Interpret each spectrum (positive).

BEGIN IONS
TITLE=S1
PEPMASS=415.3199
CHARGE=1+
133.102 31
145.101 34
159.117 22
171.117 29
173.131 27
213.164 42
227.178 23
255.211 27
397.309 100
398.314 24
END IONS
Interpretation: Putatively trihydroxycholestanoic acid (C27H46O5, [M+H-2H2O]+): C1CC2(C)C(CC1O)CC(O)C1C2CC(O)C2(C)C(C(C)CCCC(C)C(=O)O)CCC12. tR 5.3 min.
Assigned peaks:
m/z 133.102 C10H13+
m/z 145.101 C11H13+
m/z 159.117 C12H15+
m/z 171.117 C13H15+
m/z 173.131 C13H17+
m/z 213.164 C16H21+
m/z 255.211 C19H27+
m/z 397.309 C27H41O2+ (H2O lost)

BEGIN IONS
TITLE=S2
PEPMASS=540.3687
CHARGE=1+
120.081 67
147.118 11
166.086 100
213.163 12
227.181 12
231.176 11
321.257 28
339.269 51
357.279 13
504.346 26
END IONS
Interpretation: [M+H]+ of Phe-DCA (C33H49NO5); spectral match. CC(CCC(=O)NC(Cc1ccccc1)C(=O)O)C1CCC2C3CCC4CC(O)CCC4(C)C3CC(O)C12C Alternative with the same formula: Phenylalanine conjugated chenodeoxycholic acid (CC(CCC(=O)NC(Cc1ccccc1)C(=O)O)C1CCC2C3C(O)CC4CC(O)CCC4(C)C3CCC12C). tR 5.9 min.
Assigned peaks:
m/z 120.081 C8H10N+
m/z 147.118 C11H15+
m/z 166.086 C9H12NO2+
m/z 321.257 C24H33+
m/z 339.269 C24H35O+
m/z 504.346 C33H46NO3+ (2 H2O lost)

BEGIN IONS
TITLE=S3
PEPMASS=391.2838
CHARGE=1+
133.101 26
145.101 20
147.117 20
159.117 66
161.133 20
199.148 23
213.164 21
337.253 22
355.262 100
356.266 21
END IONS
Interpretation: Composition C24H39O4+; not identified further. Likely class: Steroids and steroid derivatives. Confidence 1.00. tR 5.0 min.
Assigned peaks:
m/z 133.101 C10H13+
m/z 145.101 C11H13+
m/z 147.117 C11H15+
m/z 159.117 C12H15+
m/z 161.133 C12H17+
m/z 199.148 C15H19+
m/z 213.164 C16H21+
m/z 337.253 C24H33O+ (3 H2O lost)
m/z 355.262 C24H35O2+ (2 H2O lost)

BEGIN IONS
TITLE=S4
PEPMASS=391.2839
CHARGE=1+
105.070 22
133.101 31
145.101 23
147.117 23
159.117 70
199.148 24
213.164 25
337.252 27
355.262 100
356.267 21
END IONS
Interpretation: Composition C24H39O4+; not identified further. Confidence 1.00. tR 5.0 min.
Assigned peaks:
m/z 105.070 C8H9+
m/z 133.101 C10H13+
m/z 145.101 C11H13+
m/z 147.117 C11H15+
m/z 159.117 C12H15+
m/z 199.148 C15H19+
m/z 213.164 C16H21+
m/z 337.252 C24H33O+ (3 H2O lost)
m/z 355.262 C24H35O2+ (2 H2O lost)

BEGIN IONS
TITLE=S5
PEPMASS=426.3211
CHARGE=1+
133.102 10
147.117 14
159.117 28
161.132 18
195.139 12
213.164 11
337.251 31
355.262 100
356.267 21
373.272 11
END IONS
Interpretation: [M+NH4]+ of C24H40O5: cholic acid, CC(CCC(=O)O)C1CCC2C3C(O)CC4CC(O)CCC4(C)C3CC(O)C12C, or an isomer much like it. Likely class: Steroids and steroid derivatives. Confidence 0.94. tR 4.9 min.
Structure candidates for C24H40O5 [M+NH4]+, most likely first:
cholic acid, CC(CCC(=O)O)C1CCC2C3C(O)CC4CC(O)CCC4(C)C3CC(O)C12C: 43%
Muricholic acid, CC(CCC(=O)O)C1CCC2C3C(O)C(O)C4CC(O)CCC4(C)C3CCC12C: 10%
CC(CCC(=O)O)C1C(O)CC2C3C(O)CC4CCCCC4(C)C3CC(O)C21C: 7%
CC(CCC(=O)O)C1CC(O)C2C3CCC4CC(O)CCC4(C)C3C(O)CC12C: 5%
1,3,12-Trihydroxycholan-24-oic acid, CC(CCC(=O)O)C1CCC2C3CCC4CC(O)CC(O)C4(C)C3CC(O)C12C: 4%
none of these: 31%
Assigned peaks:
m/z 133.102 C10H13+
m/z 147.117 C11H15+
m/z 159.117 C12H15+
m/z 161.132 C12H17+
m/z 195.139 C12H19O2+
m/z 213.164 C16H21+
m/z 355.262 C24H35O2+ (H9NO3 lost)

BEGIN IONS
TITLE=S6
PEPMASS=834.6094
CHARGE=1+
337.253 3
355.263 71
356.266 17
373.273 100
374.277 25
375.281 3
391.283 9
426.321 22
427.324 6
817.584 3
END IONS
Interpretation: Composition C48H84NO10+; not identified further. Confidence 0.97. tR 5.2 min.
Assigned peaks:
m/z 355.263 C24H35O2+
m/z 373.273 C24H37O3+
m/z 391.283 C24H39O4+
m/z 426.321 C24H44NO5+

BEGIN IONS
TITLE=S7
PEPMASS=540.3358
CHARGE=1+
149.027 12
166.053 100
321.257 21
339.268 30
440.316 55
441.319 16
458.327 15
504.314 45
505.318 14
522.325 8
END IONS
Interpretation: Likely formula C29H49NO6S ([M+H]+, ion C29H50NO6S+). Likely class: Steroids and steroid derivatives. Confidence 0.99. tR 5.1 min.
Structure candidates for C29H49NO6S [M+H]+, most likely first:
CC(CCC(=O)NC(CCS(C)=O)C(=O)O)C1CCC2C3CCC4CC(O)CCC4(C)C3CC(O)C12C (in silico): 19%
none of these: 81%
Assigned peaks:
m/z 149.027 C5H9O3S+
m/z 166.053 C5H12NO3S+
m/z 339.268 C24H35O+
m/z 440.316 C28H42NO3+
m/z 458.327 C28H44NO4+ (CH6O2S lost)
m/z 504.314 C29H46NO4S+ (2 H2O lost)
m/z 522.325 C29H48NO5S+ (H2O lost)

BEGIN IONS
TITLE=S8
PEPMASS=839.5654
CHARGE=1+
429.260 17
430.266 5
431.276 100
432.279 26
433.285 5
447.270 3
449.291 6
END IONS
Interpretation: Composition C48H80NaO10+; not identified further. Confidence 1.00. tR 5.0 min.
Assigned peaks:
m/z 429.260 C24H38NaO5+
m/z 431.276 C24H40NaO5+
m/z 449.291 C26H41O6+

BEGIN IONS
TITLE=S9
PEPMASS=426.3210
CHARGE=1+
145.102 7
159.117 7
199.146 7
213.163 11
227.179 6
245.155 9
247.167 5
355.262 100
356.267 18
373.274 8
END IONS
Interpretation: [M+NH4]+ of C24H40O5: cholic acid, CC(CCC(=O)O)C1CCC2C3C(O)CC4CC(O)CCC4(C)C3CC(O)C12C, or an isomer much like it. Confidence 0.99. tR 5.2 min.
Structure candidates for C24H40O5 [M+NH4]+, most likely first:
cholic acid, CC(CCC(=O)O)C1CCC2C3C(O)CC4CC(O)CCC4(C)C3CC(O)C12C: 45%
Muricholic acid, CC(CCC(=O)O)C1CCC2C3C(O)C(O)C4CC(O)CCC4(C)C3CCC12C: 10%
CC(CCC(=O)O)C1C(O)CC2C3C(O)CC4CCCCC4(C)C3CC(O)C21C: 7%
CC(CCC(=O)O)C1CC(O)C2C3CCC4CC(O)CCC4(C)C3C(O)CC12C: 5%
1,3,12-Trihydroxycholan-24-oic acid, CC(CCC(=O)O)C1CCC2C3CCC4CC(O)CC(O)C4(C)C3CC(O)C12C: 4%
none of these: 29%
Assigned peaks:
m/z 145.102 C11H13+
m/z 159.117 C12H15+
m/z 213.163 C16H21+
m/z 227.179 C17H23+
m/z 355.262 C24H35O2+ (H9NO3 lost)
m/z 373.274 C24H37O3+ (2 H2O + NH3 lost)

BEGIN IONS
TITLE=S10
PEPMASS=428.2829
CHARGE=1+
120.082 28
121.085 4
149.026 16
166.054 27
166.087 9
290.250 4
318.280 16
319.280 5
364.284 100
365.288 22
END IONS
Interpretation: Likely formula C23H41NO4S ([M+H]+, ion C23H42NO4S+). Confidence 0.97. tR 6.7 min.
Assigned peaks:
m/z 120.082 C8H10N+
m/z 149.026 C5H9O3S+
m/z 166.054 C5H12NO3S+
m/z 166.087 C9H12NO2+
m/z 318.280 C21H36NO+
m/z 364.284 C22H38NO3+ (CH4OS lost)

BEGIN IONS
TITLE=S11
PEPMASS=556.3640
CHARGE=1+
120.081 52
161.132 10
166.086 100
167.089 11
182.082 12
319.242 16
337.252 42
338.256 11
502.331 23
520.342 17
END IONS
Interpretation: [M+H]+ of C33H49NO6: Phe-CA, CC(CCC(=O)NC(Cc1ccccc1)C(=O)O)C1CCC2C3C(O)CC4CC(O)CCC4(C)C3CC(O)C12C, or an isomer much like it. Confidence 0.95. tR 5.1 min.
Structure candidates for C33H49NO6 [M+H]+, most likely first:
Phe-CA, CC(CCC(=O)NC(Cc1ccccc1)C(=O)O)C1CCC2C3C(O)CC4CC(O)CCC4(C)C3CC(O)C12C: 10%
Phe-gMCA, CC(CCC(=O)NC(Cc1ccccc1)C(=O)O)C1CCC2C3C(O)C(O)C4CC(O)CCC4(C)C3CCC12C (in silico): 3%
none of these: 87%
Assigned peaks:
m/z 120.081 C8H10N+
m/z 161.132 C12H17+
m/z 166.086 C9H12NO2+
m/z 182.082 C9H12NO3+
m/z 319.242 C24H31+
m/z 337.252 C24H33O+
m/z 502.331 C33H44NO3+ (3 H2O lost)
m/z 520.342 C33H46NO4+ (2 H2O lost)

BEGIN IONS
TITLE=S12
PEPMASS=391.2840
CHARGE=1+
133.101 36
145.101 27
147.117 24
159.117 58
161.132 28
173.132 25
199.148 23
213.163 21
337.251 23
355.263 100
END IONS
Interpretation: Likely formula C24H38O4 ([M+H]+, ion C24H39O4+). Likely class: Steroids and steroid derivatives. Confidence 0.79. tR 5.5 min.
Structure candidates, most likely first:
CC(CCC(=O)O)C1CCC2C3CC(=O)C4CC(O)CCC4(C)C3CCC12C as [M+H]+: 16%
3beta,7beta-Dihydroxychol-5-en-24-oic Acid, CC(CCC(=O)O)C1CCC2C3C(O)C=C4CC(O)CCC4(C)C3CCC12C as [M+H]+: 6%
Muricholic acid, CC(CCC(=O)O)C1CCC2C3C(O)C(O)C4CC(O)CCC4(C)C3CCC12C as [M+H-H2O]+: 4%
12alpha-hydroxy-3-oxo-5beta-cholan-24-oate, CC(CCC(=O)O)C1CCC2C3CCC4CC(=O)CCC4(C)C3CC(O)C12C as [M+H]+: 4%
none of these: 70%
Assigned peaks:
m/z 133.101 C10H13+
m/z 145.101 C11H13+
m/z 147.117 C11H15+
m/z 159.117 C12H15+
m/z 161.132 C12H17+
m/z 173.132 C13H17+
m/z 199.148 C15H19+
m/z 213.163 C16H21+
m/z 337.251 C24H33O+ (3 H2O lost)
m/z 355.263 C24H35O2+ (2 H2O lost)

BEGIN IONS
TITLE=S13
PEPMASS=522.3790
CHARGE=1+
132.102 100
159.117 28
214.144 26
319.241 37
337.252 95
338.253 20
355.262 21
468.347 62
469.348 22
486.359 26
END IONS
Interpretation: Likely formula C30H51NO6 ([M+H]+, ion C30H52NO6+). Confidence 0.98. tR 5.1 min.
Structure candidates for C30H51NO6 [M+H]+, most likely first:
CC(C)CC(NC(=O)CCC(C)C1CCC2C3C(O)C(O)C4CC(O)CCC4(C)C3CCC12C)C(=O)O (in silico): 21%
none of these: 79%
Assigned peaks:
m/z 132.102 C6H14NO2+
m/z 159.117 C12H15+
m/z 214.144 C11H20NO3+
m/z 468.347 C30H46NO3+ (3 H2O lost)
m/z 486.359 C30H48NO4+ (2 H2O lost)

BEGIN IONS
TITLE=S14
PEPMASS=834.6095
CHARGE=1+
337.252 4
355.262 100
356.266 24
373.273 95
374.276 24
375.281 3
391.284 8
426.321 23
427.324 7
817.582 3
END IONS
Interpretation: Composition C48H84NO10+; not identified further. Confidence 0.97. tR 5.2 min.
Assigned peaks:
m/z 355.262 C24H35O2+
m/z 373.273 C24H37O3+
m/z 391.284 C24H39O4+
m/z 426.321 C24H44NO5+

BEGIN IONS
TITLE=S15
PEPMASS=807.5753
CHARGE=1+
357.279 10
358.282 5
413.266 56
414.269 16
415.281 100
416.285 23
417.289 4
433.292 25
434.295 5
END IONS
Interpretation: Composition C48H80NaO8+; not identified further. Confidence 1.00. tR 6.0 min.
Assigned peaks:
m/z 357.279 C24H37O2+
m/z 413.266 C24H38NaO4+
m/z 415.281 C24H40NaO4+
m/z 433.292 C24H42NaO5+

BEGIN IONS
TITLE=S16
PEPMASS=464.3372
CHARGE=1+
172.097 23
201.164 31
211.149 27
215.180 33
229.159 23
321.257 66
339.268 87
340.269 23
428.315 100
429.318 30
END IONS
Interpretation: [M+H]+ of C27H45NO5: Ala-DCA, CC(NC(=O)CCC(C)C1CCC2C3CCC4CC(O)CCC4(C)C3CC(O)C12C)C(=O)O, or an isomer much like it. Confidence 0.95. tR 5.6 min.
Structure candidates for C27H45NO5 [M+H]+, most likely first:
Ala-DCA, CC(NC(=O)CCC(C)C1CCC2C3CCC4CC(O)CCC4(C)C3CC(O)C12C)C(=O)O: 17%
CC(CCC(=O)N(C)CC(=O)O)C1CCC2C3C(O)CC4CCCCC4(C)C3CC(O)C12C: 4%
CC(CCC(=O)N(C)CC(=O)O)C1CCC2C3CCC4CC(O)CCC4(C)C3CC(O)C12C: 3%
none of these: 76%
Assigned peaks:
m/z 172.097 C8H14NO3+
m/z 201.164 C15H21+
m/z 211.149 C16H19+
m/z 215.180 C16H23+
m/z 229.159 C16H21O+
m/z 321.257 C24H33+
m/z 339.268 C24H35O+
m/z 428.315 C27H42NO3+ (2 H2O lost)

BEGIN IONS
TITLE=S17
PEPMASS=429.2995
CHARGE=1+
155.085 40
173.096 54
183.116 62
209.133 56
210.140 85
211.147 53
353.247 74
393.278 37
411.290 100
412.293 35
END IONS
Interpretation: Composition C27H41O4+; not identified further. Confidence 1.00. tR 6.4 min.
Assigned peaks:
m/z 155.085 C12H11+
m/z 173.096 C12H13O+
m/z 183.116 C14H15+
m/z 209.133 C16H17+
m/z 210.140 C16H18+•
m/z 211.147 C16H19+
m/z 353.247 C24H33O2+ (C3H8O2 lost)
m/z 393.278 C27H37O2+ (2 H2O lost)
m/z 411.290 C27H39O3+ (H2O lost)

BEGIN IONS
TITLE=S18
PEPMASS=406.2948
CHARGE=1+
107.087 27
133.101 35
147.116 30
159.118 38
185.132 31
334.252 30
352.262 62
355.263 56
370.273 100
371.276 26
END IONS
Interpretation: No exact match. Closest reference: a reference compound, CC(CCC(=O)O)C1CCC2C3C(O)C(C)C4CC(O)CCC4(C)C3CC(O)C12C ([M+H-H2O]+ 405.2999), shifted by +0.9952 (+N -CH). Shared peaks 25, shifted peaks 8. Ion formula C24H40NO4+. The link is tentative. tR 5.8 min.
Assigned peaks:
m/z 133.101 C10H13+
m/z 147.116 C11H15+
m/z 159.118 C12H15+
m/z 185.132 C14H17+
m/z 334.252 C24H32N+ (H8O4 lost)
m/z 352.262 C24H34NO+ (3 H2O lost)
m/z 370.273 C24H36NO2+ (2 H2O lost)

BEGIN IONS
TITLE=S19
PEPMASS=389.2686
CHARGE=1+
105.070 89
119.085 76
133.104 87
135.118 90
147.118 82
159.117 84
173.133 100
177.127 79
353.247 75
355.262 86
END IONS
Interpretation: Composition C24H37O4+; not identified further. Confidence 1.00. tR 5.5 min.
Assigned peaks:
m/z 105.070 C8H9+
m/z 119.085 C9H11+
m/z 159.117 C12H15+
m/z 173.133 C13H17+
m/z 177.127 C12H17O+
m/z 353.247 C24H33O2+ (2 H2O lost)

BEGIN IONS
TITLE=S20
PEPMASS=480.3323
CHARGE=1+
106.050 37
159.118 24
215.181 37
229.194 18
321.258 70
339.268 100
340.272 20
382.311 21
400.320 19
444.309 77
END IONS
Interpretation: Likely formula C27H45NO6 ([M+H]+, ion C27H46NO6+). Likely class: Steroids and steroid derivatives. Confidence 0.97. tR 5.2 min.
Assigned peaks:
m/z 106.050 C3H8NO3+
m/z 229.194 C17H25+
m/z 321.258 C24H33+
m/z 339.268 C24H35O+
m/z 382.311 C26H40NO+ (CH6O5 lost)
m/z 400.320 C26H42NO2+ (CH4O4 lost)
m/z 444.309 C27H42NO4+ (2 H2O lost)

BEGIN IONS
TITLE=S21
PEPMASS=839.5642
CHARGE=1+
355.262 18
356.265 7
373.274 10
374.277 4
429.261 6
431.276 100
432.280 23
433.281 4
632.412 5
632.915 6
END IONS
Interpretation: Composition C48H80NaO10+; not identified further. Likely class: Steroids and steroid derivatives. Confidence 1.00. tR 4.9 min.
Assigned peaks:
m/z 373.274 C24H37O3+
m/z 429.261 C24H38NaO5+
m/z 431.276 C24H40NaO5+

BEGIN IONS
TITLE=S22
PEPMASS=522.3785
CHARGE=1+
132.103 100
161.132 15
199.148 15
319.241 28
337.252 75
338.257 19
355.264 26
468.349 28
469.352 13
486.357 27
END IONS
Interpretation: Likely formula C30H51NO6 ([M+H]+, ion C30H52NO6+). Confidence 0.99. tR 5.2 min.
Structure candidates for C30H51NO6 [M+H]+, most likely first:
CC(C)CC(NC(=O)CCC(C)C1CCC2C3C(O)C(O)C4CC(O)CCC4(C)C3CCC12C)C(=O)O (in silico): 21%
none of these: 79%
Assigned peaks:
m/z 132.103 C6H14NO2+
m/z 161.132 C12H17+
m/z 199.148 C15H19+
m/z 468.349 C30H46NO3+ (3 H2O lost)
m/z 486.357 C30H48NO4+ (2 H2O lost)

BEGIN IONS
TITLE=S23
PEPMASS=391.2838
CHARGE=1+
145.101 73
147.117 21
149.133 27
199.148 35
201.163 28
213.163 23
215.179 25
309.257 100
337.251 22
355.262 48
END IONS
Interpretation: Neutral formula C24H38O4 ([M+H]+); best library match 12-Ketolithocholic acid, SMILES CC(CCC(=O)O)C1CCC2C3CCC4CC(O)CCC4(C)C3CC(=O)C12C. tR 5.7 min.
Assigned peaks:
m/z 145.101 C11H13+
m/z 147.117 C11H15+
m/z 149.133 C11H17+
m/z 199.148 C15H19+
m/z 201.163 C15H21+
m/z 213.163 C16H21+
m/z 215.179 C16H23+
m/z 309.257 C23H33+ (CH6O4 lost)
m/z 355.262 C24H35O2+ (2 H2O lost)

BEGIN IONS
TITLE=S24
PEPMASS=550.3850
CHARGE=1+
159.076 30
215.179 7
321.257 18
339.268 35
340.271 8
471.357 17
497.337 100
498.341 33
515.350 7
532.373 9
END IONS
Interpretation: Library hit: Citrulline-DCA; C30H51N3O6; [M+H]+; CC(CCC(=O)NC(CCCNC(N)=O)C(=O)O)C1CCC2C3CCC4CC(O)CCC4(C)C3CC(O)C12C. tR 5.1 min.
Assigned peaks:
m/z 159.076 C6H11N2O3+ from *C(CCCNC(N)=O)C(=O)O
m/z 215.179 C16H23+
m/z 339.268 C24H35O+
m/z 471.357 C29H47N2O3+ (CH5NO3 lost)
m/z 497.337 C30H45N2O4+ (2 H2O + NH3 lost)
m/z 515.350 C30H47N2O5+ (H2O + NH3 lost)
m/z 532.373 C30H50N3O5+ (H2O lost)

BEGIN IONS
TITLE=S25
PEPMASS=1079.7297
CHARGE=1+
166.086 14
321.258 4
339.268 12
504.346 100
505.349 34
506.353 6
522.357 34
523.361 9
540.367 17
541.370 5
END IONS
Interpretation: Composition C66H99N2O10+; not identified further. Confidence 0.98. tR 6.3 min.
Assigned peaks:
m/z 166.086 C9H12NO2+
m/z 339.268 C24H35O+
m/z 504.346 C33H46NO3+

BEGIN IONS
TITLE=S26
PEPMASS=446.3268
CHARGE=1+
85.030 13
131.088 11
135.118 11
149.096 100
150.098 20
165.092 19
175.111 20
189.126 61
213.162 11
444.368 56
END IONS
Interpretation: Composition C27H44NO4+; not identified further. Confidence 0.93. tR 6.6 min.
Assigned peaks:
m/z 149.096 C10H13O+
m/z 175.111 C12H15O+
m/z 189.126 C13H17O+

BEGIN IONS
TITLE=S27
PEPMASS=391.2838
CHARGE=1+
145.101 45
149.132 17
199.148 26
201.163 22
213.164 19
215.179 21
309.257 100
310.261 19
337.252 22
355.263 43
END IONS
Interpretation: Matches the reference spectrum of 12-Ketolithocholic acid. Formula C24H38O4, ion [M+H]+, structure CC(CCC(=O)O)C1CCC2C3CCC4CC(O)CCC4(C)C3CC(=O)C12C. tR 5.6 min.
Assigned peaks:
m/z 145.101 C11H13+
m/z 149.132 C11H17+
m/z 199.148 C15H19+
m/z 201.163 C15H21+
m/z 213.164 C16H21+
m/z 215.179 C16H23+
m/z 309.257 C23H33+ (CH6O4 lost)
m/z 337.252 C24H33O+ (3 H2O lost)
m/z 355.263 C24H35O2+ (2 H2O lost)

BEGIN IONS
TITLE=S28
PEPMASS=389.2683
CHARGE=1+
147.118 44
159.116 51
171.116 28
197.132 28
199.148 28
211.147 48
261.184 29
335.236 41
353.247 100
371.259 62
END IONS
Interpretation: Composition C24H37O4+; not identified further. Confidence 1.00. tR 4.9 min.
Assigned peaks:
m/z 147.118 C11H15+
m/z 159.116 C12H15+
m/z 171.116 C13H15+
m/z 197.132 C15H17+
m/z 199.148 C15H19+
m/z 335.236 C24H31O+ (3 H2O lost)
m/z 353.247 C24H33O2+ (2 H2O lost)
m/z 371.259 C24H35O3+ (H2O lost)

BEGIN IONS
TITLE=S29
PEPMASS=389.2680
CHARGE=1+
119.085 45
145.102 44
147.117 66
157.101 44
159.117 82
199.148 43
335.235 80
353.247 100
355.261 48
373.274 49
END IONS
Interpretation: Composition C24H37O4+; not identified further. Confidence 1.00. tR 4.9 min.
Assigned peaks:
m/z 119.085 C9H11+
m/z 145.102 C11H13+
m/z 147.117 C11H15+
m/z 157.101 C12H13+
m/z 159.117 C12H15+
m/z 199.148 C15H19+
m/z 353.247 C24H33O2+ (2 H2O lost)

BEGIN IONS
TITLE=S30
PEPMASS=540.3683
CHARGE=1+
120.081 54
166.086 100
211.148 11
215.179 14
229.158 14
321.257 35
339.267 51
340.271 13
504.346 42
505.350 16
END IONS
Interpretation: Neutral formula C33H49NO5 ([M+H]+); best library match Phe-DCA, SMILES CC(CCC(=O)NC(Cc1ccccc1)C(=O)O)C1CCC2C3CCC4CC(O)CCC4(C)C3CC(O)C12C. The spectrum does not separate it from Phenylalanine conjugated chenodeoxycholic acid (CC(CCC(=O)NC(Cc1ccccc1)C(=O)O)C1CCC2C3C(O)CC4CC(O)CCC4(C)C3CCC12C). tR 6.3 min.
Assigned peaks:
m/z 120.081 C8H10N+
m/z 166.086 C9H12NO2+
m/z 211.148 C16H19+
m/z 215.179 C16H23+
m/z 229.158 C16H21O+
m/z 321.257 C24H33+
m/z 339.267 C24H35O+
m/z 504.346 C33H46NO3+ (2 H2O lost)

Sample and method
Species: Mus musculus
Mass spectrometer: impact
Health: healthy
Method: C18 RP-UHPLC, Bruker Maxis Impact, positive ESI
Material: caecum tissue
Extract: methanol-water (1:1)
Dataset: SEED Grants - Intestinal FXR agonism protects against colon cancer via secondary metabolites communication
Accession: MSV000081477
